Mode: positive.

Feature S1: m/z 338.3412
338.342 999 precursor
321.315 722 C22H41O+ (NH3 lost)
303.305 655 C22H39+ (H2O + NH3 lost)
282.280 118 C18H36NO+ (C4H8 lost)
268.264 121 C17H34NO+ (C5H10 lost)
254.249 123 C16H32NO+ (C6H12 lost)
240.233 123 C15H30NO+ (C7H14 lost)
177.164 125 C13H21+
163.148 173 C12H19+
149.133 248 C11H17+
135.117 258 C10H15+
121.102 149 C9H13+
114.092 126 C6H12NO+
109.102 138 C8H13+
100.077 115 C5H10NO+
97.102 241 C7H13+
95.087 191
83.087 252
81.072 162
71.088 135
69.072 215
57.074 165
Identity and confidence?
The ion is C22H44NO+. Class: Fatty Acyls. RT = 4.5 min

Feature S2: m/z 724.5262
724.524 999 precursor
722.231 14
706.514 11
641.300 80
583.506 148 C39H67O3+
565.484 8
462.300 14
460.281 18 C23H43NO6P+
390.276 59 C20H41NO4P+
388.259 188 C20H39NO4P+
386.246 17 C20H37NO4P+
339.290 29 C21H39O3+
337.274 374 C21H37O3+
335.257 106 C21H35O3+
290.287 9
What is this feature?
The ion is C41H75NO7P+. RT = 6.4 min

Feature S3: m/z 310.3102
310.312 999 precursor
293.285 174 C20H37O+ (NH3 lost)
275.274 127 C20H35+ (H2O + NH3 lost)
240.234 11 C15H30NO+ (C5H10 lost)
226.217 12 C14H28NO+ (C6H12 lost)
177.163 13
163.148 19 C12H19+
149.133 30 C11H17+
135.117 28 C10H15+
121.101 15 C9H13+
114.092 13 C6H12NO+
111.117 14 C8H15+
109.101 13 C8H13+
100.076 12 C5H10NO+
97.102 31 C7H13+
95.086 20 C7H11+
83.087 36
81.071 18
71.087 14
69.072 38
57.073 22
55.058 22
What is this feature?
The ion is C20H40NO+. RT = 3.6 min

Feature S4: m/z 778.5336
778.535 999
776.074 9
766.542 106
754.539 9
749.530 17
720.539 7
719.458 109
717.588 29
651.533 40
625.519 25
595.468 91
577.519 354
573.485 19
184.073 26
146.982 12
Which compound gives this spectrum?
Lipid PC 34:3 (C42H78NO8P, [M+Na]+); chains and positions are not fixed. RT = 5.8 min

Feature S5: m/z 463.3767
463.376 999 precursor
445.367 937 C29H49O3+ (H2O lost)
427.356 232 C29H47O2+ (2 H2O lost)
417.374 109 C28H49O2+ (CH2O2 lost)
403.358 197 C27H47O2+ (C2H4O2 lost)
399.364 168 C28H47O+ (CH2O2 + H2O lost)
385.346 35
307.301 32
297.080 25
291.198 30
195.038 31
193.083 32
189.126 37
181.085 42 C10H13O3+
177.090 366 C11H13O2+
167.069 40
165.091 29
165.055 27
151.074 36
149.060 25
139.075 59 C8H11O2+
137.060 27
Which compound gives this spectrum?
The ion is C29H51O4+. RT = 3.4 min

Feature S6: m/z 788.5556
788.552 999 precursor
730.539 124
703.571 144 C43H78NO4P+•
685.565 26
647.502 215
603.534 225 C39H71O4+
184.074 988 C5H15NO4P+
Identity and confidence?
ether phosphatidylcholine; PC O-38:8; C46H78NO7P; [M+H]+. Sum composition; the individual chains are not resolved. RT = 5.8 min

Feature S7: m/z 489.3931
489.391 810 precursor
487.859 42
429.374 999 C29H49O2+ (C2H4O2 lost)
429.350 40
373.317 56
345.294 71
303.230 67
233.143 44
205.127 41
191.142 93 C13H19O+
189.128 119 C13H17O+
177.092 413 C11H13O2+
165.090 109 C10H13O2+
163.112 37
163.073 86
159.081 61 C11H11O+
149.094 164
149.058 47
146.867 47
137.096 160 C9H13O+
131.088 146
57.072 36
What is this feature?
The ion is C31H53O4+. RT = 5.7 min

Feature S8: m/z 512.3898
512.395 952 precursor
495.367 383 C29H51O6+ (NH3 lost)
477.359 73 C29H49O5+ (H2O + NH3 lost)
449.361 273 C28H49O4+ (CH5NO2 lost)
435.346 999 C27H47O4+ (C2H7NO2 lost)
431.353 46 C28H47O3+ (CH7NO3 lost)
421.367 175 C27H49O3+ (C2H5NO3 lost)
417.336 249 C27H45O3+ (C2H9NO3 lost)
409.333 46 C25H45O4+
407.351 642 C26H47O3+
399.323 67
391.356 325 C26H47O2+
391.316 38
389.341 126 C26H45O2+
381.333 41
379.357 159 C25H47O2+
375.324 422 C25H43O2+
373.347 107 C26H45O+
357.313 40
335.330 112 C23H43O+
327.201 54
141.054 44
What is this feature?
Ion C29H54NO6+, likely [M+NH4]+ of C29H50O6; structure open. RT = 4.9 min

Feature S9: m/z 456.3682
456.366 340 precursor
439.343 999 C26H47O5+ (NH3 lost)
423.325 367
421.331 75 C26H45O4+ (H2O + NH3 lost)
397.330 29
395.352 110 C25H47O3+ (CH3NO2 lost)
379.321 90 C24H43O3+ (C2H7NO2 lost)
377.340 45 C25H45O2+ (CH5NO3 lost)
361.310 177 C24H41O2+ (C2H9NO3 lost)
351.326 593 C23H43O2+
343.299 51 C24H39O+
341.250 31
335.330 76 C23H43O+
333.315 410 C23H41O+
317.321 92 C23H41+
315.305 218 C23H39+
277.251 30
205.121 37
175.148 34
165.090 97 C10H13O2+
163.147 36
149.132 39
Annotation?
Ion C26H50NO5+, likely [M+NH4]+ of C26H46O5; structure open. RT = 4.0 min.
Ranked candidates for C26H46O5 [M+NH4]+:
CCCCCCCCCCCCCCCCCC=C1CC(CO)(COC(C)=O)OC1=O 0.46
none of these 0.54

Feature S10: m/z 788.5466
788.542 335 precursor
771.519 314 C42H76O10P+ (NH3 lost)
753.502 132
735.498 20
702.218 58
679.362 95
647.512 32
599.502 29
594.454 34
445.119 28
429.089 26
371.100 36
359.030 22
339.289 132 C21H39O3+
337.273 999 C21H37O3+
335.256 103
184.072 45
What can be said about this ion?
Ion C42H79NO10P+, likely [M+NH4]+ of C42H75O10P; structure open. Class: Glycerophospholipids. RT = 4.8 min

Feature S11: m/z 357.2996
357.301 787 precursor
339.291 999 C21H39O3+ (H2O lost)
296.958 95
283.264 157 C18H35O2+ (C3H6O2 lost)
274.984 90
273.981 39
265.253 934 C18H33O+ (C3H8O3 lost)
247.241 539 C18H31+
239.142 290
239.086 42
197.089 65
177.165 82 C13H21+
163.148 115 C12H19+
149.132 133 C11H17+
135.116 84
97.101 70 C7H13+
95.086 45 C7H11+
93.071 44
83.086 39
81.072 58
69.072 42
67.054 42 C5H7+
What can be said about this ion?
The ion is C21H41O4+. Class: Glycerolipids. RT = 2.8 min

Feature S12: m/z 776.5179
760.578 730
760.518 604
756.544 858
755.536 66
723.539 85
717.445 613 C39H67NaO8P+ (C3H9N lost)
619.482 60
593.451 536
575.500 999 C35H68NaO4+
571.469 114 C35H64NaO4+
184.073 394
146.980 56
59.063 85
What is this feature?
Lipid PC 34:4 (C42H76NO8P, [M+Na]+); chains and positions are not fixed. RT = 5.4 min

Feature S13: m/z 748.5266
740.521 239
607.506 97
599.503 999 C39H67O4+
491.259 20
390.278 70
388.263 88
385.275 31
361.276 146 C23H37O3+
359.260 116 C23H35O3+
313.276 159 C19H37O3+
186.079 38
185.077 86
184.075 320 C12H10NO+
Which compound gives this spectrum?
The ion is C43H75NO7P+. RT = 6.4 min

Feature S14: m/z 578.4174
578.419 999 precursor
576.591 11
560.406 65 C30H59NO6P+ (H2O lost)
537.346 5
518.311 7
518.247 8
463.380 108 C29H51O4+
463.332 8 C28H48O3P+
463.309 8
463.283 6
463.262 6
445.368 89 C29H49O3+
427.358 17 C29H47O2+
417.375 16 C28H49O2+
403.355 21 C27H47O2+
399.362 12 C28H47O+
395.354 11 C25H47O3+
258.112 10
195.036 5
184.073 164 C5H15NO4P+
177.090 11
104.107 13 C5H14NO+
Annotation?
Lipid: LPC 22:1 (C30H60NO7P, [M+H]+). Double-bond position and branching are not determined. RT = 3.4 min

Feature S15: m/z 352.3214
352.321 999 precursor
335.295 586 C22H39O2+ (NH3 lost)
334.313 26 C22H40NO+ (H2O lost)
328.320 325
317.285 77 C22H37O+ (H2O + NH3 lost)
310.311 36 C20H40NO+ (C2H2O lost)
307.297 45
299.274 28 C22H35+ (2 H2O + NH3 lost)
289.289 18
250.997 20
223.166 18
209.188 19
195.135 17
173.132 31 C13H17+
167.143 24 C11H19O+
149.132 28 C11H17+
135.117 26 C10H15+
109.101 29 C8H13+
95.086 38 C7H11+
81.072 38
69.072 17
67.057 24
Best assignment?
Ion formula probably C22H42NO2+. RT = 2.4 min

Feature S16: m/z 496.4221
496.421 999 precursor
479.395 682 C26H55O7+ (NH3 lost)
478.331 36
452.369 34
436.326 14
341.305 25
329.306 17
285.279 28
283.176 307 C12H27O7+
184.073 100
177.112 61
133.086 21
89.061 24
Annotation?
Ion C26H58NO7+, likely [M+NH4]+ of C26H54O7; structure open. Class: Organooxygen compounds. RT = 2.6 min.
Ranked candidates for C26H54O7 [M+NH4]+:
3,6,9,12,15,18-Hexaoxadotriacontan-1-ol, CCCCCCCCCCCCCCOCCOCCOCCOCCOCCOCCO 0.30
CCCCCCCCCCCCC(C)OCCOCCOCCOCCOCCOCCO (in silico) 0.07
none of these 0.63

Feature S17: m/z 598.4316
598.432 333 precursor
581.409 70
545.383 97 C33H53O6+ (2 H2O + NH3 lost)
527.371 28
509.361 21
501.395 21
471.385 32
470.370 29
447.383 35
429.375 60 C29H49O2+
405.373 999 C27H49O2+
336.327 439 C22H42NO+
319.300 273 C22H39O+
301.290 64 C22H37+
What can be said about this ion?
The ion is C33H60NO8+. RT = 3.9 min

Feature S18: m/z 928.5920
911.561 248 C49H84O13P+ (NH3 lost)
888.618 31
830.570 673 C48H81NO8P+ (CH6O5 lost)
756.545 22
651.534 999
341.305 28
Which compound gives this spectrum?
The ion is C49H87NO13P+. RT = 5.8 min

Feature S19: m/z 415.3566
415.357 999 precursor
397.344 35
387.320 10
359.294 12
275.200 14
221.085 14
219.139 21 C14H19O2+
205.122 52 C13H17O2+
201.128 17
191.106 89 C12H15O2+
187.112 22 C13H15O+
177.090 108 C11H13O2+
175.110 17
173.095 14
165.091 18
163.111 12
163.075 47 C10H11O2+
161.096 32 C11H13O+
159.116 15
151.075 479 C9H11O2+
149.096 68 C10H13O+
135.081 16
What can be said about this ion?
The ion is C28H47O2+. RT = 4.9 min

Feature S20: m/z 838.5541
838.557 575 precursor
821.536 605 C46H78O10P+ (NH3 lost)
803.521 239 C46H76O9P+ (H2O + NH3 lost)
785.509 40
780.541 34
653.549 34
649.515 118
387.288 26
385.272 572
339.289 999 C21H39O3+
337.274 27
184.072 27
What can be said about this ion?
Ion formula probably C46H81NO10P+. RT = 5.1 min

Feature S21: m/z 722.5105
722.510 313 precursor
698.512 99
581.489 21
579.534 999 C37H71O4+
364.261 79 C18H39NO4P+
359.258 114 C23H35O3+
335.259 41 C21H35O3+
184.074 55 C5H15NO4P+
Identity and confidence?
The ion is C41H73NO7P+. RT = 6.3 min

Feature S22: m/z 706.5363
706.539 999 precursor
704.306 9
599.503 109
409.382 10
185.077 7
184.074 304 C5H15NO4P+
What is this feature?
[M+H]+ of PC 30:0, C38H76NO8P (rule-based lipid annotation). RT = 6.0 min

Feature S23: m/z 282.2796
282.279 999 precursor
265.252 141 C18H33O+ (NH3 lost)
256.264 378 C16H34NO+ (C2H2 lost)
247.241 145 C18H31+ (H2O + NH3 lost)
191.179 15
177.162 16
163.147 28
149.132 35 C11H17+
135.117 31 C10H15+
121.101 16 C9H13+
114.091 16 C6H12NO+
111.117 18 C8H15+
109.101 14
100.076 16 C5H10NO+
97.102 32 C7H13+
95.086 22 C7H11+
83.086 40 C6H11+
81.072 15
71.087 15
69.072 44
57.073 26
55.058 28
Identity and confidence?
The ion is C18H36NO+. RT = 2.7 min

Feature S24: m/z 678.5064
678.505 999 precursor
676.378 9
649.589 8
649.516 279
649.416 9
618.176 53
599.500 84
578.435 53 C34H61NO4P+
512.476 11
184.073 405 C5H15NO4P+
Best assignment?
Lipid: PC 28:0 (C36H72NO8P, [M+H]+). Sum composition; the individual chains are not resolved. RT = 5.3 min

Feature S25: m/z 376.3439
376.344 83 precursor
359.316 504 C21H43O4+ (NH3 lost)
341.306 999 C21H41O3+ (H2O + NH3 lost)
315.990 24
285.278 55 C18H37O2+ (C3H9NO2 lost)
267.268 231 C18H35O+
182.189 21
57.073 23
Best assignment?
Ion C21H46NO4+, likely [M+NH4]+ of C21H42O4; structure open. RT = 3.7 min

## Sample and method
Sample origin: Rattus norvegicus
Preparation in this study: Lipid extraction from supraspinatus muscle.
Sample: time: 10 days after surgery; setting: right shoulder; health: rotator cuff tear; material: supraspinatus muscle
Project: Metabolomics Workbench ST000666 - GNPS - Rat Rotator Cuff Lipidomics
